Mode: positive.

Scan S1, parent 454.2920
<44.0498, 999> C2H6N+
<57.0692, 52> C4H9+
<59.0606, 35>
<61.0533, 47>
<62.0600, 211> C2H8NO+
<155.0107, 125> C3H8O5P+
<216.0619, 30>
<282.2790, 40>
<283.2831, 30>
<313.2750, 814> C19H37O3+ (loss of C2H8NO4P)
<314.2745, 108>
<393.2345, 52>
ID: Fragments are those of a lysophosphatidylethanolamine. Mass fits LPE 16:0, C21H44NO7P, as [M+H]+. RT 6.6 min.

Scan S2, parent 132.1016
<41.0391, 44> C3H5+ (loss of C3H9NO2)
<42.0343, 274> C2H4N+ (loss of C4H10O2)
<43.0542, 31> C3H7+ (loss of C3H7NO2)
<44.0499, 218> C2H6N+ (loss of C4H8O2)
<45.0340, 525> C2H5O+ (loss of C4H9NO)
<68.0490, 35> C4H6N+ (loss of C2H8O2)
<70.0652, 999> C4H8N+ (loss of C2H6O2)
<84.0810, 44> C5H10N+ (loss of CH4O2)
<88.0757, 350> C4H10NO+ (loss of C2H4O)
<114.0910, 79> C6H12NO+ (loss of H2O)
<132.1017, 200> precursor
ID: Level 3: C6H13NO2 | [M+H]+ | 4-(2-Hydroxyethyl)morpholine or isomer | OCCN1CCOCC1. RT 6.9 min.

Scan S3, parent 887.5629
<341.3047, 104> C21H41O3+
<627.5334, 999> C41H71O4+
<628.5355, 171>
ID: C47H84O13P+; most likely C47H83O13P as [M+H]+. No structure assigned. Class: Glycerophospholipids. RT 6.9 min.

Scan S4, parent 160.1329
<45.0328, 179> C2H5O+ (loss of C6H13NO)
<55.0542, 179> C4H7+ (loss of C4H11NO2)
<56.0563, 72>
<59.0506, 475>
<60.0814, 152> C3H10N+ (loss of C5H8O2)
<101.0590, 999> C5H9O2+ (loss of C3H9N)
<145.0966, 137>
ID: The ion is C8H18NO2+. RT 7.2 min.

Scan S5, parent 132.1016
<42.0350, 36>
<45.0338, 315> C2H5O+ (loss of C4H9NO)
<46.0652, 145>
<56.0494, 141>
<62.9303, 178>
<70.0647, 999> C4H8N+ (loss of C2H6O2)
<70.0951, 50>
<84.0801, 295> C5H10N+ (loss of CH4O2)
<88.0756, 854> C4H10NO+ (loss of C2H4O)
<90.9032, 101>
<114.0926, 151>
<132.1026, 281> precursor
ID: Tentative: 4-(2-Hydroxyethyl)morpholine (C6H13NO2, [M+H]+), OCCN1CCOCC1, or a close isomer. RT 7.6 min.

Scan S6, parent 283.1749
<45.0339, 999> C2H5O+
<89.0595, 336> C4H9O2+ (loss of C8H18O5)
<91.0543, 36>
<93.0700, 66> C7H9+ (loss of C5H18O7)
<133.0859, 271> C6H13O3+ (loss of C6H14O4)
<153.0239, 31>
<173.1289, 32>
<177.0865, 68>
<221.1627, 44>
ID: [M+H]+ of C12H26O7: Hexaethylene glycol, OCCOCCOCCOCCOCCOCCO, or an isomer much like it. Class: Organooxygen compounds. RT 7.6 min.
Ranked candidates for C12H26O7 [M+H]+: 47% Hexaethylene glycol, OCCOCCOCCOCCOCCOCCO; 53% other

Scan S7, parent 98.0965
<41.0389, 250> C3H5+ (loss of C3H7N)
<44.0475, 83>
<53.0406, 197>
<55.0551, 946> C4H7+ (loss of C2H5N)
<56.0498, 402> C3H6N+ (loss of C3H6)
<57.0579, 56>
<58.0643, 90> C3H8N+ (loss of C3H4)
<67.0407, 55>
<67.0535, 153> C5H7+ (loss of CH5N)
<68.0497, 999> C4H6N+ (loss of C2H6)
<68.0794, 36>
<70.0643, 254> C4H8N+ (loss of C2H4)
<80.0461, 51>
<82.0643, 905> C5H8N+ (loss of CH4)
<83.0726, 598>
<98.0963, 801> precursor
ID: The ion is C6H12N+. RT 7.8 min.

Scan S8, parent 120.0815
<42.0343, 45> C2H4N+ (loss of C6H6)
<77.0385, 446> C6H5+ (loss of C2H5N)
<91.0539, 202> C7H7+ (loss of CH3N)
<93.0700, 131> C7H9+ (loss of HCN)
<103.0541, 999> C8H7+ (loss of NH3)
<120.0807, 338> precursor
ID: The ion is C8H10N+. RT 8.0 min.

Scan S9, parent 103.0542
<51.0229, 135> C4H3+ (loss of C4H4)
<77.0385, 999> C6H5+ (loss of C2H2)
<103.0545, 164> precursor
ID: The ion is C8H7+. RT 8.1 min.

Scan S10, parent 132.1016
<41.0391, 57> C3H5+ (loss of C3H9NO2)
<42.0344, 130> C2H4N+ (loss of C4H10O2)
<43.0548, 489> C3H7+ (loss of C3H7NO2)
<44.0500, 999> C2H6N+ (loss of C4H8O2)
<45.0340, 114> C2H5O+ (loss of C4H9NO)
<55.0179, 39>
<58.0742, 37>
<62.9297, 147>
<69.0708, 53> C5H9+ (loss of CH5NO2)
<70.0656, 200> C4H8N+ (loss of C2H6O2)
<78.0414, 50>
<86.0962, 689> C5H12N+ (loss of CH2O2)
<104.0583, 49>
<114.0926, 46>
ID: The ion is C6H14NO2+. Class: Carboxylic acids and derivatives. RT 8.1 min.

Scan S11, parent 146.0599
<91.0545, 585> C7H7+ (loss of C2HNO)
<117.0575, 142> C8H7N+•
<118.0651, 999> C8H8N+ (loss of CO)
<146.0609, 83> precursor
ID: The ion is C9H8NO+. Possibly formed in the source. RT 8.2 min.

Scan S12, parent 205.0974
<66.0321, 34>
<74.0228, 58> C2H4NO2+ (loss of C9H9N)
<85.0286, 42>
<86.0316, 61>
<105.0686, 42>
<115.0532, 69> C9H7+ (loss of C2H6N2O2)
<118.0640, 505>
<130.0646, 49> C9H8N+ indolylmethyl (quinolinium)
<132.0806, 237> C9H10N+ (piece *Cc1c[nH]c2ccccc12)
<143.0738, 127> C10H9N+•
<144.0811, 177> C10H10N+ (loss of CH3NO2)
<146.0597, 999> C9H8NO+ (loss of C2H5NO)
<147.0624, 33>
<170.0594, 116> C11H8NO+ (loss of H2O + NH3)
<188.0704, 298> C11H10NO2+ (loss of NH3)
ID: C11H12N2O2, seen as [M+H]+. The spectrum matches Tryptophan, NC(Cc1c[nH]c2ccccc12)C(=O)O (MSI level 2). Class: Organoheterocyclic compounds / Indoles and derivatives. RT 8.3 min.

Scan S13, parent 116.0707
<42.0341, 645> C2H4N+ (loss of C3H6O2)
<43.0423, 63>
<44.0503, 942> C2H6N+ (loss of C3H4O2)
<45.0328, 62> C2H5O+ (loss of C3H5NO)
<56.0496, 321> C3H6N+ (loss of C2H4O2)
<57.0569, 243>
<58.0647, 45> C3H8N+ (loss of C2H2O2)
<70.0653, 999> C4H8N+ (loss of CH2O2)
<70.0965, 30>
<71.0728, 205>
<73.0518, 31>
<88.0738, 31>
ID: The ion is C5H10NO2+. RT 8.5 min.

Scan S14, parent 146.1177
<43.0181, 567> C2H3O+ (loss of C5H13NO)
<45.0340, 316> C2H5O+ (loss of C5H11NO)
<60.0809, 488> C3H10N+ (loss of C4H6O2)
<87.0440, 999> C4H7O2+ (loss of C3H9N)
<146.1194, 58>
ID: C7H16NO2+; most likely C7H16NO2 as [M]+. No structure assigned. RT 8.7 min.
Ranked candidates for C7H16NO2 [M]+: 31% Deoxycarnitine, C[N+](C)(C)CCCC(=O)O; 10% Acetylcholine, CC(=O)OCC[N+](C)(C)C; 59% other

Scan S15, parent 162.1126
<41.0389, 33>
<43.0181, 532> C2H3O+ (loss of C5H13NO2)
<57.0338, 127> C3H5O+ (loss of C4H11NO2)
<59.0732, 36>
<60.0812, 999> C3H10N+ (loss of C4H6O3)
<85.0284, 643> C4H5O2+ (loss of C3H11NO)
<102.0916, 369> C5H12NO+ (loss of C2H4O2)
<103.0390, 989> C4H7O3+ (loss of C3H9N)
<162.1125, 494> precursor
ID: The ion is C7H16NO3+. Class: Organonitrogen compounds. RT 9.5 min.

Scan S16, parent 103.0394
<41.0386, 37>
<43.0182, 999> C2H3O+ (loss of C2H4O2)
<57.0336, 394> C3H5O+ (loss of CH2O2)
<59.0719, 65>
<60.0763, 33>
<85.0287, 157> C4H5O2+ (loss of H2O)
<103.0387, 49> precursor
ID: The ion is C4H7O3+. Possibly an in-source product of S15. RT 9.5 min.

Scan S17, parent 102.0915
<58.0654, 999> C3H8N+ (loss of C2H4O)
<59.0732, 879>
<102.0909, 160> precursor
ID: The ion is C5H12NO+. Class: Organonitrogen compounds. Possibly formed in the source. RT 9.5 min.

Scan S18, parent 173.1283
<41.0385, 74> C3H5+ (loss of C5H12N2O2)
<58.0656, 792> C3H8N+ (loss of C5H9NO2)
<67.0543, 58> C5H7+ (loss of C3H10N2O2)
<70.0647, 423> C4H8N+ (loss of C4H9NO2)
<72.0801, 134> C4H10N+ (loss of C4H7NO2)
<86.0949, 57>
<98.0828, 44>
<102.0557, 54> C4H8NO2+ (loss of C4H9N)
<112.0992, 262>
<113.1068, 999> C6H13N2+ (loss of C2H4O2)
<116.0673, 47>
<127.1215, 326>
<173.1291, 328> precursor
ID: C8H17N2O2+; most likely C8H16N2O2 as [M+H]+. No structure assigned. RT 10.0 min.
Ranked candidates for C8H16N2O2 [M+H]+: 41% 2-(1,4-dimethylpiperazin-2-yl)acetic acid, CN1CCN(C)C(CC(=O)O)C1; 59% other

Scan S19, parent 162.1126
<41.0385, 46> C3H5+ (loss of C4H11NO3)
<43.0179, 163> C2H3O+ (loss of C5H13NO2)
<59.0733, 34>
<60.0807, 999> C3H10N+ (loss of C4H6O3)
<85.0286, 841> C4H5O2+ (loss of C3H11NO)
<102.0923, 221>
<103.0389, 502> C4H7O3+ (loss of C3H9N)
<162.1111, 152> precursor
ID: The ion is C7H16NO3+. Class: Organonitrogen compounds. RT 10.0 min.

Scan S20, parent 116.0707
<42.0346, 630> C2H4N+ (loss of C3H6O2)
<44.0494, 679> C2H6N+ (loss of C3H4O2)
<56.0498, 677> C3H6N+ (loss of C2H4O2)
<70.0653, 262> C4H8N+ (loss of CH2O2)
<71.0720, 999>
<116.0701, 155> precursor
ID: The ion is C5H10NO2+. RT 10.4 min.

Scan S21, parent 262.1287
<43.0185, 136> C2H3O+
<55.0534, 79> C4H7+
<57.0330, 62> C3H5O+
<72.0808, 606> C4H10N+ (loss of C7H10O6)
<83.0497, 76> C5H7O+ (loss of C6H13NO5)
<84.0805, 183> C5H10N+ (loss of C6H10O6)
<87.0311, 212>
<97.0260, 118>
<102.0913, 369> C5H12NO+ (loss of C6H8O5)
<112.0382, 64>
<118.0864, 202> C5H12NO2+ (loss of C6H8O4)
<130.0864, 129> C6H12NO2+ (loss of C5H8O4)
<136.0764, 64> C8H10NO+ (loss of C3H10O5)
<143.0587, 80>
<144.0644, 76>
<150.0889, 81>
<161.0703, 75>
<180.1048, 76>
<196.0984, 85>
<198.1126, 226> C10H16NO3+ (loss of CH2O2 + H2O)
<216.1231, 999> C10H18NO4+ (loss of CH2O2)
<244.1156, 330>
ID: The ion is C11H20NO6+. Class: Carboxylic acids and derivatives. RT 10.4 min.

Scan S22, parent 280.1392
<43.0181, 38>
<72.0808, 380> C4H10N+
<73.0292, 61>
<84.0799, 65> C5H10N+ (loss of C6H12O7)
<85.0277, 50> C4H5O2+ (loss of C7H17NO5)
<86.0975, 67>
<87.0323, 58>
<97.0287, 104> C5H5O2+ (loss of C6H17NO5)
<118.0857, 259> C5H12NO2+ (loss of C6H10O5)
<126.0922, 48>
<130.0853, 118> C6H12NO2+ (loss of C5H10O5)
<143.0577, 99>
<143.0932, 42>
<150.0886, 47>
<154.0847, 85>
<160.0946, 61>
<161.0691, 124>
<198.1125, 304> C10H16NO3+ (loss of CH6O4)
<216.1230, 999> C10H18NO4+ (loss of CH2O2 + H2O)
<234.1342, 91> C10H20NO5+ (loss of CH2O2)
<244.1179, 734> C11H18NO5+ (loss of 2 H2O)
<262.1285, 522> C11H20NO6+ (loss of H2O)
ID: Level 3: related to the [M+H]+ ion of a known compound, CC(C)(C)C(N)C(=O)OCC(=O)C(O)C(O)C(O)CO, with -CH2 (-14.0157 Da). (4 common, 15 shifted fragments) Likely C11H21NO7, observed as [M+H]+. The scaffold is a hypothesis. RT 10.5 min.

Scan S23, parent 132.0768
<43.0296, 172>
<44.0503, 999> C2H6N+ (loss of C2H4N2O2)
<90.0550, 252> C3H8NO2+ (loss of CH2N2)
ID: C4H9N3O2, seen as [M+H]+; assigned to Creatine, CN(CC(=O)O)C(=N)N. Class: Carboxylic acids and derivatives. RT 10.5 min.
Ranked candidates for C4H9N3O2 [M+H]+: 91% Creatine, CN(CC(=O)O)C(=N)N; 9% other

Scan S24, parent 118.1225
<44.0501, 269> C2H6N+ (loss of C4H10O)
<45.0331, 70> C2H5O+ (loss of C4H11N)
<58.0653, 862> C3H8N+ (loss of C3H8O)
<59.0731, 999>
<72.0812, 114> C4H10N+ (loss of C2H6O)
<100.1117, 79> C6H14N+ (loss of H2O)
<118.1221, 52> precursor
ID: The ion is C6H16NO+. Class: Organonitrogen compounds. RT 10.7 min.

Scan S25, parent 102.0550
<46.0655, 93> C2H8N+ (loss of C2O2)
<56.0259, 572>
<56.0496, 999> C3H6N+ (loss of CH2O2)
<58.0643, 822> C3H8N+ (loss of CO2)
<58.0847, 41>
<64.9552, 277>
ID: C4H8NO2+; most likely C4H7NO2 as [M+H]+. No structure assigned. RT 10.9 min.
Ranked candidates for C4H7NO2 [M+H]+: 15% Homoserine lactone, NC1CCOC1=O; 4% 3-amino-4-methyloxetan-2-one, CC1OC(=O)C1N; 81% other

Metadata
Organism: Homo sapiens
MS platform: 6545 Q-TOF LC/MS
Run details: dose: 2 uL injection
Dataset: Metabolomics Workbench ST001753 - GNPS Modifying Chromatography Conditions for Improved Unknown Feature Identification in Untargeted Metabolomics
